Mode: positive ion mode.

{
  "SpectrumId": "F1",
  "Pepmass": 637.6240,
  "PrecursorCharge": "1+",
  "data": [[355.367, 1000, "C22H47N2O+"], [100.112, 994, "C6H14N+"], [381.383, 953, "C24H49N2O+"], [619.611, 688, "C40H79N2O2+ (loss of H2O)"], [364.355, 226, "C24H46NO+"], [338.341, 199, "C22H44NO+"], [117.138, 167, "C6H17N2+"], [83.085, 74, "C6H11+"], [174.115, 42], [442.681, 41]]
}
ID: Ion C40H81N2O3+, likely [M+H]+ of C40H80N2O3; structure open. Class: Fatty Acyls. Eluted at 1118 s.

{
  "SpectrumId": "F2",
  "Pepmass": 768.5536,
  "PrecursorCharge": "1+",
  "data": [[627.526, 1000], [341.303, 866, "C21H41O3+"], [95.086, 599, "C7H11+"], [91.054, 433, "C7H7+"], [67.054, 398, "C5H7+"], [119.085, 323, "C9H11+"], [423.806, 318], [85.101, 317, "C6H13+"], [378.864, 309], [272.283, 296], [724.094, 294], [267.214, 269], [71.085, 261, "C5H11+"], [214.777, 261], [111.092, 257], [57.070, 242, "C4H9+"], [73.010, 214]]
}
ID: The ion is C43H79NO8P+. Class: Glycerophospholipids. Eluted at 1119 s.

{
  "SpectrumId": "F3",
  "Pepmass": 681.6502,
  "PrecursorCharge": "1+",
  "data": [[381.383, 1000, "C24H49N2O+"], [645.628, 524, "C42H81N2O2+ (loss of 2 H2O)"], [100.112, 435, "C6H14N+"], [364.357, 232, "C24H46NO+"], [117.138, 91, "C6H17N2+"]]
}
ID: The ion is C42H85N2O4+. Class: Fatty Acyls. Eluted at 1119 s.

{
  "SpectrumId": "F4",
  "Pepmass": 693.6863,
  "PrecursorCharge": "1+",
  "data": [[100.112, 1000, "C6H14N+"], [411.431, 967, "C26H55N2O+"], [381.383, 928, "C24H49N2O+"], [675.674, 558, "C44H87N2O2+ (loss of H2O)"], [394.403, 325, "C26H52NO+"], [117.138, 204, "C6H17N2+"], [364.356, 180, "C24H46NO+"], [383.403, 111], [409.415, 87, "C26H53N2O+"], [587.377, 69], [484.718, 66], [251.214, 64], [372.898, 63], [59.049, 63, "C3H7O+"], [495.019, 63]]
}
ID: Best ion formula, uncertain: C44H89N2O3+. Eluted at 1120 s.

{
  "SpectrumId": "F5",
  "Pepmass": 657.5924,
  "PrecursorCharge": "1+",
  "data": [[358.310, 1000, "C24H40NO+"], [105.070, 576, "C8H9+"], [384.326, 541, "C26H42NO+"], [401.352, 170, "C26H45N2O+"], [375.336, 169, "C24H43N2O+"], [131.085, 127, "C10H11+"], [355.299, 78, "C25H39O+"], [122.096, 77, "C8H12N+"], [117.070, 64, "C9H9+"]]
}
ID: Best ion formula, uncertain: C42H77N2O3+. Eluted at 1121 s.

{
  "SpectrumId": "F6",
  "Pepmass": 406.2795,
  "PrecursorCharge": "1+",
  "data": [[185.081, 1000, "C9H13O4+"], [129.018, 942, "C5H5O4+"], [259.153, 141, "C13H23O5+"], [143.827, 101], [157.012, 95, "C6H5O5+"], [88.995, 95]]
}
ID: Ion C20H40NO7+, likely [M+NH4]+ of C20H36O7; structure open. Class: Carboxylic acids and derivatives. Eluted at 1121 s.
Structure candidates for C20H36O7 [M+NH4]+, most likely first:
  0.28 CCCCCCOC(=O)C(O)(CC(=O)OCCCC)CC(=O)OCCCC
  0.15 CCCCCCOC(=O)CC(O)(CC(=O)OCCCC)C(=O)OCCCC (in silico)
  0.04 tributyl 2-ethoxypropane-1,2,3-tricarboxylate, CCCCOC(=O)CC(CC(=O)OCCCC)(OCC)C(=O)OCCCC
  0.53 not listed

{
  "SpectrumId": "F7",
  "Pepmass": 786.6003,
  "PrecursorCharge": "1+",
  "data": [[184.073, 1000, "C5H15NO4P+"], [86.096, 76, "C5H12N+"], [414.373, 51, "C28H48NO+"]]
}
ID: Lipid: PC 36:2 (C44H84NO8P, [M+H]+). Eluted at 1122 s.

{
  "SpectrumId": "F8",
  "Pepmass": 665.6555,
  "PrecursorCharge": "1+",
  "data": [[100.112, 1000, "C6H14N+"], [381.383, 956, "C24H49N2O+"], [383.399, 933, "C24H51N2O+"], [647.644, 520, "C42H83N2O2+ (loss of H2O)"], [117.138, 249, "C6H17N2+"], [364.357, 246, "C24H46NO+"], [366.372, 209, "C24H48NO+"], [83.086, 52, "C6H11+"]]
}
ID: Ion C42H85N2O3+, likely [M+H]+ of C42H84N2O3; structure open. Class: Fatty Acyls. Eluted at 1124 s.
Structure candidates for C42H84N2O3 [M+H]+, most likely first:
  0.18 CCCCCCCCCCCCCCCCCC(=O)NCCCCCCNC(=O)CCCCCCCCCCC(O)CCCCCC (in silico)
  0.03 CCCCCCCCCCCCCCCCCC(=O)NCCCCCCNC(=O)CC(O)CCCCCCCCCCCCCCC (in silico)
  0.79 not listed

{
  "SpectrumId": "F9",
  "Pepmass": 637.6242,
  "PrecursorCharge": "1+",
  "data": [[381.383, 1000, "C24H49N2O+"], [355.367, 940, "C22H47N2O+"], [100.112, 915, "C6H14N+"], [619.612, 622, "C40H79N2O2+ (loss of H2O)"], [364.358, 236, "C24H46NO+"], [338.341, 213, "C22H44NO+"], [117.138, 196, "C6H17N2+"], [619.520, 60], [83.085, 50, "C6H11+"], [291.678, 49], [213.783, 47], [383.789, 44]]
}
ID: Ion C40H81N2O3+, likely [M+H]+ of C40H80N2O3; structure open. Class: Fatty Acyls. Eluted at 1125 s.

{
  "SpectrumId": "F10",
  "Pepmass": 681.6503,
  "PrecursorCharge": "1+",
  "data": [[381.383, 1000, "C24H49N2O+"], [645.628, 514, "C42H81N2O2+ (loss of 2 H2O)"], [100.112, 453, "C6H14N+"], [364.356, 237, "C24H46NO+"], [117.138, 71, "C6H17N2+"]]
}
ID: The ion is C42H85N2O4+. Class: Fatty Acyls. Eluted at 1126 s.

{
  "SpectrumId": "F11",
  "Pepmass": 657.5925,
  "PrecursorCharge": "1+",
  "data": [[358.310, 1000, "C24H40NO+"], [105.070, 563, "C8H9+"], [384.325, 515, "C26H42NO+"], [401.352, 174, "C26H45N2O+"], [375.336, 162, "C24H43N2O+"], [131.085, 123, "C10H11+"], [117.070, 87, "C9H9+"], [122.096, 69, "C8H12N+"], [355.298, 67, "C25H39O+"], [145.101, 41, "C11H13+"]]
}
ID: Best ion formula, uncertain: C42H77N2O3+. Eluted at 1128 s.

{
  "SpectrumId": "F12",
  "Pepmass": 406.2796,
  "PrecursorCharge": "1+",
  "data": [[185.080, 1000, "C9H13O4+"], [129.018, 973, "C5H5O4+"], [259.153, 189, "C13H23O5+"], [157.013, 141, "C6H5O5+"], [169.876, 120], [78.961, 119], [361.840, 116], [166.927, 116]]
}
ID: Ion C20H40NO7+, likely [M+NH4]+ of C20H36O7; structure open. Class: Carboxylic acids and derivatives. Eluted at 1128 s.
Structure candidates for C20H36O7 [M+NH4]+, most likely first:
  0.28 CCCCCCOC(=O)C(O)(CC(=O)OCCCC)CC(=O)OCCCC
  0.15 CCCCCCOC(=O)CC(O)(CC(=O)OCCCC)C(=O)OCCCC (in silico)
  0.04 tributyl 2-ethoxypropane-1,2,3-tricarboxylate, CCCCOC(=O)CC(CC(=O)OCCCC)(OCC)C(=O)OCCCC
  0.53 not listed

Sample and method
Species: Homo sapiens
Instrument: Thermo Q Exactive Orbitrap
Preparation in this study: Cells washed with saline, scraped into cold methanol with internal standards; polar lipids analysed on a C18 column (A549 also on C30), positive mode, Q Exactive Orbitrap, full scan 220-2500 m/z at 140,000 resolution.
Material: lung cancer cells
Strain: A549
Treatment: 13C3 serine tracer
Method: reversed phase C30, positive mode
Time: 24 hours
Genotype: wild type
Data set: Compare lipid homeostasis in two distinct non-small cell lung cancer cell lines
Accession: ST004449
